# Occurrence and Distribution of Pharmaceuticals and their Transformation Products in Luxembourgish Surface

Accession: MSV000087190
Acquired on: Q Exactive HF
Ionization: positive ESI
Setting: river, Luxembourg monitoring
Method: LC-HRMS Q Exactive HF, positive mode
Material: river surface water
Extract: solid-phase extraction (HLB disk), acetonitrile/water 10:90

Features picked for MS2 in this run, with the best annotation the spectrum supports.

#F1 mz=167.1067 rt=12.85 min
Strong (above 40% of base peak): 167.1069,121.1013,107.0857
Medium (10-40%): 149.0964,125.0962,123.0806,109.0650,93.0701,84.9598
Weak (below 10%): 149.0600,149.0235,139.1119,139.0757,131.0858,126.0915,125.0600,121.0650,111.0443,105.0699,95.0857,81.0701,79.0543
The ion is C10H15O2+. Estimated probability 1.00.
Peaks:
  79.0543 = C6H7+ (loss of C4H8O2)
  81.0701 = C6H9+ (loss of C4H6O2)
  93.0701 = C7H9+ (loss of C3H6O2)
  95.0857 = C7H11+ (loss of C3H4O2)
  105.0699 = C8H9+ (loss of C2H6O2)
  107.0857 = C8H11+ (loss of C2H4O2)
  109.0650 = C7H9O+ (loss of C3H6O)
  111.0443 = C6H7O2+ (loss of C4H8)
  121.0650 = C8H9O+ (loss of C2H6O)
  121.1013 = C9H13+ (loss of CH2O2)
  123.0806 = C8H11O+ (loss of C2H4O)
  125.0600 = C7H9O2+ (loss of C3H6)
  125.0962 = C8H13O+ (loss of C2H2O)
  131.0858 = C10H11+ (loss of 2 H2O)
  139.0757 = C8H11O2+ (loss of C2H4)
  139.1119 = C9H15O+ (loss of CO)
  149.0964 = C10H13O+ (loss of H2O)
  167.1069 = C10H15O2+ (precursor)

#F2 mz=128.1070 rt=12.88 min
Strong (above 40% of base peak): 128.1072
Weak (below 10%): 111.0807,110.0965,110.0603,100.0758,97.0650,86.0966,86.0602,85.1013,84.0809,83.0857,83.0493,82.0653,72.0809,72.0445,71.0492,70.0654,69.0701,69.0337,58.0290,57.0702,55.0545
The ion is C7H14NO+. Estimated probability 1.00.
Peaks:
  55.0545 = C4H7+ (loss of C3H7NO)
  57.0702 = C4H9+ (loss of C3H5NO)
  58.0290 = C2H4NO+ (loss of C5H10)
  69.0337 = C4H5O+ (loss of C3H9N)
  69.0701 = C5H9+ (loss of C2H5NO)
  70.0654 = C4H8N+ (loss of C3H6O)
  71.0492 = C4H7O+ (loss of C3H7N)
  72.0445 = C3H6NO+ (loss of C4H8)
  72.0809 = C4H10N+ (loss of C3H4O)
  82.0653 = C5H8N+ (loss of C2H6O)
  83.0493 = C5H7O+ (loss of C2H7N)
  83.0857 = C6H11+ (loss of CH3NO)
  84.0809 = C5H10N+ (loss of C2H4O)
  85.1013 = C6H13+ (loss of HNCO)
  86.0602 = C4H8NO+ (loss of C3H6)
  86.0966 = C5H12N+ (loss of C2H2O)
  97.0650 = C6H9O+ (loss of CH5N)
  100.0758 = C5H10NO+ (loss of C2H4)
  110.0965 = C7H12N+ (loss of H2O)
  111.0807 = C7H11O+ (loss of NH3)
  128.1072 = C7H14NO+ (precursor)

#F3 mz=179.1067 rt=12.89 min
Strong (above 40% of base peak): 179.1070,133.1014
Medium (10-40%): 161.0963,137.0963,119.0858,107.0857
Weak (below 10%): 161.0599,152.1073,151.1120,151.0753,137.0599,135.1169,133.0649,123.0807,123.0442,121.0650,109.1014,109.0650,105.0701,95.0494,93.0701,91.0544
The ion is C11H15O2+. Estimated probability 1.00.
Peaks:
  91.0544 = C7H7+ (loss of C4H8O2)
  93.0701 = C7H9+ (loss of C4H6O2)
  95.0494 = C6H7O+ (loss of C5H8O)
  105.0701 = C8H9+ (loss of C3H6O2)
  107.0857 = C8H11+ (loss of C3H4O2)
  109.0650 = C7H9O+ (loss of C4H6O)
  109.1014 = C8H13+ (loss of C3H2O2)
  119.0858 = C9H11+ (loss of C2H4O2)
  121.0650 = C8H9O+ (loss of C3H6O)
  123.0442 = C7H7O2+ (loss of C4H8)
  123.0807 = C8H11O+ (loss of C3H4O)
  133.0649 = C9H9O+ (loss of C2H6O)
  133.1014 = C10H13+ (loss of CH2O2)
  135.1169 = C10H15+ (loss of CO2)
  137.0599 = C8H9O2+ (loss of C3H6)
  137.0963 = C9H13O+ (loss of C2H2O)
  151.0753 = C9H11O2+ (loss of C2H4)
  151.1120 = C10H15O+ (loss of CO)
  161.0963 = C11H13O+ (loss of H2O)
  179.1070 = C11H15O2+ (precursor)

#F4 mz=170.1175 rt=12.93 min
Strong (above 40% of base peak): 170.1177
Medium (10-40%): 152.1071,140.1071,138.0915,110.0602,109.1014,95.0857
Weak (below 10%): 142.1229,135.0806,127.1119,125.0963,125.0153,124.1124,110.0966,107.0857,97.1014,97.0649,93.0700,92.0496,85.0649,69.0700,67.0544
The ion is C9H16NO2+. Estimated probability 1.00.
Peaks:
  67.0544 = C5H7+
  69.0700 = C5H9+
  85.0649 = C5H9O+ (loss of C4H7NO)
  92.0496 = C6H6N+ (loss of C3H10O2)
  93.0700 = C7H9+ (loss of C2H7NO2)
  95.0857 = C7H11+ (loss of C2H5NO2)
  97.0649 = C6H9O+ (loss of C3H7NO)
  97.1014 = C7H13+ (loss of C2H3NO2)
  107.0857 = C8H11+ (loss of CH5NO2)
  109.1014 = C8H13+ (loss of CH3NO2)
  110.0602 = C6H8NO+ (loss of C3H8O)
  110.0966 = C7H12N+ (loss of C2H4O2)
  124.1124 = C8H14N+ (loss of CH2O2)
  125.0963 = C8H13O+ (loss of CH3NO)
  127.1119 = C8H15O+ (loss of HNCO)
  135.0806 = C9H11O+ (loss of H2O + NH3)
  138.0915 = C8H12NO+ (loss of CH4O)
  140.1071 = C8H14NO+ (loss of CH2O)
  142.1229 = C8H16NO+ (loss of CO)
  152.1071 = C9H14NO+ (loss of H2O)
  170.1177 = C9H16NO2+ (precursor)

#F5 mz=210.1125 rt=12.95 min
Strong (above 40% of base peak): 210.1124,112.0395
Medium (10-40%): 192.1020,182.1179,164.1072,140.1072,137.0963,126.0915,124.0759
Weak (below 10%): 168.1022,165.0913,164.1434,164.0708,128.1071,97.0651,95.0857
The ion is C11H16NO3+. Estimated probability 0.98.
Peaks:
  97.0651 = C6H9O+
  112.0395 = C5H6NO2+ (loss of C6H10O)
  124.0759 = C7H10NO+ (loss of C4H6O2)
  126.0915 = C7H12NO+ (loss of C4H4O2)
  137.0963 = C9H13O+ (loss of C2H3NO2)
  140.1072 = C8H14NO+ (loss of C3H2O2)
  164.1072 = C10H14NO+ (loss of CH2O2)
  165.0913 = C10H13O2+ (loss of CH3NO)
  168.1022 = C9H14NO2+ (loss of C2H2O)
  182.1179 = C10H16NO2+ (loss of CO)
  192.1020 = C11H14NO2+ (loss of H2O)
  210.1124 = C11H16NO3+ (precursor)

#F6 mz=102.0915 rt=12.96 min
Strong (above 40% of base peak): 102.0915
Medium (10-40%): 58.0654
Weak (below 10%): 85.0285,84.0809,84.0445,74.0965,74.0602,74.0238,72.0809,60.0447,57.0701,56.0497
The ion is C5H12NO+. Estimated probability 1.00.
Peaks:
  56.0497 = C3H6N+ (loss of C2H6O)
  57.0701 = C4H9+ (loss of CH3NO)
  58.0654 = C3H8N+ (loss of C2H4O)
  72.0809 = C4H10N+ (loss of CH2O)
  74.0602 = C3H8NO+ (loss of C2H4)
  74.0965 = C4H12N+ (loss of CO)
  84.0809 = C5H10N+ (loss of H2O)
  102.0915 = C5H12NO+ (precursor)

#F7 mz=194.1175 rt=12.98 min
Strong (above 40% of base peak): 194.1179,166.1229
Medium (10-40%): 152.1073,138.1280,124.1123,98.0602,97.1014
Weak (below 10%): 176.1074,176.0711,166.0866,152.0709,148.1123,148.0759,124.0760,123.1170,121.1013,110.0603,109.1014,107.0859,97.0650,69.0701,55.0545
The ion is C11H16NO2+. Estimated probability 0.92.
Peaks:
  55.0545 = C4H7+
  69.0701 = C5H9+
  97.0650 = C6H9O+ (loss of C5H7NO)
  97.1014 = C7H13+ (loss of C4H3NO2)
  98.0602 = C5H8NO+ (loss of C6H8O)
  107.0859 = C8H11+ (loss of C3H5NO2)
  110.0603 = C6H8NO+ (loss of C5H8O)
  121.1013 = C9H13+ (loss of C2H3NO2)
  123.1170 = C9H15+ (loss of C2HNO2)
  124.0760 = C7H10NO+ (loss of C4H6O)
  124.1123 = C8H14N+ (loss of C3H2O2)
  138.1280 = C9H16N+ (loss of C2O2)
  148.1123 = C10H14N+ (loss of CH2O2)
  152.0709 = C8H10NO2+ (loss of C3H6)
  152.1073 = C9H14NO+ (loss of C2H2O)
  166.1229 = C10H16NO+ (loss of CO)
  176.1074 = C11H14NO+ (loss of H2O)
  194.1179 = C11H16NO2+ (precursor)

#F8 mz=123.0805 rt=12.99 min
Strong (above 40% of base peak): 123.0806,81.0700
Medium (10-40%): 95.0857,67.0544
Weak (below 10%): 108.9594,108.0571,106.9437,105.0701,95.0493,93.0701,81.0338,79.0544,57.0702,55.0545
The ion is C8H11O+. Likely class: Phenols. Estimated probability 1.00.
Peaks:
  55.0545 = C4H7+ (loss of C4H4O)
  57.0702 = C4H9+ (loss of C4H2O)
  67.0544 = C5H7+ (loss of C3H4O)
  79.0544 = C6H7+ (loss of C2H4O)
  81.0700 = C6H9+ (loss of C2H2O)
  93.0701 = C7H9+ (loss of CH2O)
  95.0493 = C6H7O+ (loss of C2H4)
  95.0857 = C7H11+ (loss of CO)
  105.0701 = C8H9+ (loss of H2O)
  123.0806 = C8H11O+ (precursor)

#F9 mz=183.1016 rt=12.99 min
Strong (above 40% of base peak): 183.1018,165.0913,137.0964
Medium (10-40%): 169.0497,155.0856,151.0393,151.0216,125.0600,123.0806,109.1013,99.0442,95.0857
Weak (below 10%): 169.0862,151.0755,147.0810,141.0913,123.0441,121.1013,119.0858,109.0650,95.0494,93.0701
The ion is C10H15O3+. Estimated probability 1.00.
Peaks:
  93.0701 = C7H9+ (loss of C3H6O3)
  95.0494 = C6H7O+ (loss of C4H8O2)
  95.0857 = C7H11+ (loss of C3H4O3)
  99.0442 = C5H7O2+ (loss of C5H8O)
  109.0650 = C7H9O+ (loss of C3H6O2)
  109.1013 = C8H13+ (loss of C2H2O3)
  119.0858 = C9H11+ (loss of CH2O2 + H2O)
  121.1013 = C9H13+ (loss of CH2O3)
  123.0441 = C7H7O2+ (loss of C3H8O)
  123.0806 = C8H11O+ (loss of C2H4O2)
  125.0600 = C7H9O2+ (loss of C3H6O)
  137.0964 = C9H13O+ (loss of CH2O2)
  141.0913 = C8H13O2+ (loss of C2H2O)
  147.0810 = C10H11O+ (loss of 2 H2O)
  151.0755 = C9H11O2+ (loss of CH4O)
  165.0913 = C10H13O2+ (loss of H2O)
  169.0862 = C9H13O3+ (loss of CH2)
  183.1018 = C10H15O3+ (precursor)

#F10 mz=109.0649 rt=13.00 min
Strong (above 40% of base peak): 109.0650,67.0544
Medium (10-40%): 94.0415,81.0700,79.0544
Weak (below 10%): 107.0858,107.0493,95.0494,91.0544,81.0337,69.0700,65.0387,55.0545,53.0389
The ion is C7H9O+. Estimated probability 1.00.
Peaks:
  53.0389 = C4H5+ (loss of C3H4O)
  55.0545 = C4H7+ (loss of C3H2O)
  67.0544 = C5H7+ (loss of C2H2O)
  79.0544 = C6H7+ (loss of CH2O)
  81.0337 = C5H5O+ (loss of C2H4)
  81.0700 = C6H9+ (loss of CO)
  91.0544 = C7H7+ (loss of H2O)
  94.0415 = C6H6O+•
  95.0494 = C6H7O+ (loss of CH2)
  109.0650 = C7H9O+ (precursor)

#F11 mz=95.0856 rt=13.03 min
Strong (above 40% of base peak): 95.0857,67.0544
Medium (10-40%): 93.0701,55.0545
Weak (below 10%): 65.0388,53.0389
The ion is C7H11+. Estimated probability 1.00.
Peaks:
  55.0545 = C4H7+ (loss of C3H4)
  65.0388 = C5H5+ (loss of C2H6)
  67.0544 = C5H7+ (loss of C2H4)
  95.0857 = C7H11+ (precursor)

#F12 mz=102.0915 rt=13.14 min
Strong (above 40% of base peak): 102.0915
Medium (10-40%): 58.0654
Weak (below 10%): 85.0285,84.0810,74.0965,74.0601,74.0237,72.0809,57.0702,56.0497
The ion is C5H12NO+. Estimated probability 1.00.
Peaks:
  56.0497 = C3H6N+ (loss of C2H6O)
  57.0702 = C4H9+ (loss of CH3NO)
  58.0654 = C3H8N+ (loss of C2H4O)
  72.0809 = C4H10N+ (loss of CH2O)
  74.0601 = C3H8NO+ (loss of C2H4)
  74.0965 = C4H12N+ (loss of CO)
  84.0810 = C5H10N+ (loss of H2O)
  102.0915 = C5H12NO+ (precursor)
